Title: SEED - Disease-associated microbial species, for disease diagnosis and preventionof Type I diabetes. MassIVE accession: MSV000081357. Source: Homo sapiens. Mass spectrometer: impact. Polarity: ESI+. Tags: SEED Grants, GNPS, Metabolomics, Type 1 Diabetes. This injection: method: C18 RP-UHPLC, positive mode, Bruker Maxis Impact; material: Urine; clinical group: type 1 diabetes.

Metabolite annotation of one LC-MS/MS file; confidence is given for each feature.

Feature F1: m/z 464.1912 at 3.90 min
112.075 3
137.059 16 C8H9O2+
152.106 4 C9H14NO+
171.043 3
175.074 3
203.069 100 C12H11O3+
204.073 15
237.184 3
287.124 9
288.159 100 C17H22NO3+
289.162 21
290.168 3
464.188 5 C23H30NO9+ (precursor)
What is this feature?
C23H30NO9+; most likely C23H29NO9 as [M+H]+. No structure assigned. Class: Organooxygen compounds.
Possible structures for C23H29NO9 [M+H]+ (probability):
0.21 COc1cc(C=CC=CC(=O)N2CCCCC2)ccc1OC1OC(C(=O)O)C(O)C(O)C1O (in silico)
0.03 COc1ccc(C=CC=CC(=O)N2CCCCC2)cc1OC1OC(C(=O)O)C(O)C(O)C1O (in silico)
0.76 not listed

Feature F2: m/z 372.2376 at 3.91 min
81.070 12 C6H9+
85.029 100 C4H5O2+
119.084 12 C9H11+
133.100 13 C10H13+
144.102 29 C7H14NO2+
147.116 67 C11H15+
149.060 10 C9H9O2+
149.096 11 C10H13O+
157.100 26 C12H13+
165.127 38 C11H17O+
175.111 43 C12H15O+
193.121 49 C12H17O2+
267.158 25 C15H23O4+
372.237 99 C19H34NO6+ (precursor)
Best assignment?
CAR 12:2;O2, C19H33NO6, [M+H]+; acylcarnitine by its class-specific fragments. The places of the oxygens and of any double bond are not determined.

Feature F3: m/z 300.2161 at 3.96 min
69.071 4
85.029 100 C4H5O2+
86.032 5
111.117 11 C8H15+
121.100 3
139.111 18 C9H15O+
144.102 16 C7H14NO2+
171.064 6 C8H11O4+
241.143 21 C13H21O4+ loss of C3H9N
242.144 2
300.216 25 C16H30NO4+ (precursor)
Which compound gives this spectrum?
CAR 9:1, C16H29NO4, [M+H]+; acylcarnitine by its class-specific fragments.

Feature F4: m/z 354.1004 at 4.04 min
123.044 21 C7H7O2+
133.064 12 C9H9O+
147.043 12 C9H7O2+
151.099 8
152.106 12 C9H14NO+
161.059 21 C10H9O2+
171.044 8 C11H7O2+
189.054 100 C11H9O3+
190.058 17
227.096 7
245.106 10
274.144 83 C16H20NO3+ loss of SO3
275.145 9
354.103 8 C16H20NO6S+ (precursor)
What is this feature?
C16H20NO6S+; most likely C16H19NO6S as [M+H]+. No structure assigned.
Possible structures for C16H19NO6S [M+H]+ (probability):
0.08 O=C(C=CC=Cc1ccc(O)c(OS(=O)(=O)O)c1)N1CCCCC1 (in silico)
0.07 O=C(C=CC=Cc1ccc(OS(=O)(=O)O)c(O)c1)N1CCCCC1 (in silico)
0.85 not listed

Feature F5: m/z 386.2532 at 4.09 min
81.070 8 C6H9+
85.029 68 C4H5O2+
95.085 11 C7H11+
133.101 7 C10H13+
135.116 7 C10H15+
137.132 9 C10H17+
144.102 16 C7H14NO2+
161.132 31 C12H17+
171.116 7 C13H15+
179.143 22 C12H19O+
189.126 9 C13H17O+
281.174 16 C16H25O4+
327.180 8 C17H27O6+ loss of C3H9N
386.254 100 C20H36NO6+ (precursor)
What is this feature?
Level 3: CAR 13:2;O2 | C20H35NO6 | [M+H]+.

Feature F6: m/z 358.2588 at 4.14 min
85.029 100 C4H5O2+
95.086 20 C7H11+
105.032 8
135.117 18 C10H15+
137.132 23 C10H17+
144.101 20 C7H14NO2+
161.132 12 C12H17+
163.076 13 C10H11O2+
269.105 10
276.112 28
281.173 17 C16H25O4+ loss of C3H11NO
287.115 17
356.243 11
358.259 97 C19H36NO5+ (precursor)
Best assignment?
acylcarnitine; CAR 12:1;O; C19H35NO5; [M+H]+. The places of the oxygens and of any double bond are not determined.

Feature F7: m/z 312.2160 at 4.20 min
81.070 6 C6H9+
85.029 100 C4H5O2+
86.032 4
105.069 3
107.085 4
109.101 7 C8H13+
121.100 4 C9H13+
123.116 6 C9H15+
144.101 13 C7H14NO2+
149.060 4 C9H9O2+
151.110 8 C10H15O+
157.049 6 C7H9O4+
253.144 12 C14H21O4+ loss of C3H9N
312.216 15 C17H30NO4+ (precursor)
Annotation?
Level 3: CAR 10:2 | C17H29NO4 | [M+H]+. Double-bond position and branching are not determined.

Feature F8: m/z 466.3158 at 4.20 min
147.116 15 C11H15+
158.081 27 C7H12NO3+
159.116 16 C12H15+
199.146 21 C15H19+
209.132 23 C16H17+
211.147 15 C16H19+
213.162 19 C16H21+
227.142 30 C16H19O+
319.240 40 C24H31+
320.245 15
337.252 83 C24H33O+
338.254 24
412.284 100 C26H38NO3+ loss of 3 H2O
413.286 28
What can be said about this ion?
[M+H]+, C26H43NO6, C1(O)CC2C(C(O)CC3CC(O)CCC32C)C2CCC(C(C)CCC(=O)NCC(=O)O)C12C, glycocholic acid [level 2] Ambiguous: glycohyocholic acid (CC(CCC(=O)NCC(=O)O)C1CCC2C3C(O)C(O)C4CC(O)CCC4(C)C3CCC12C) fits too. Belongs to Lipids and lipid-like molecules / Steroids and steroid derivatives.
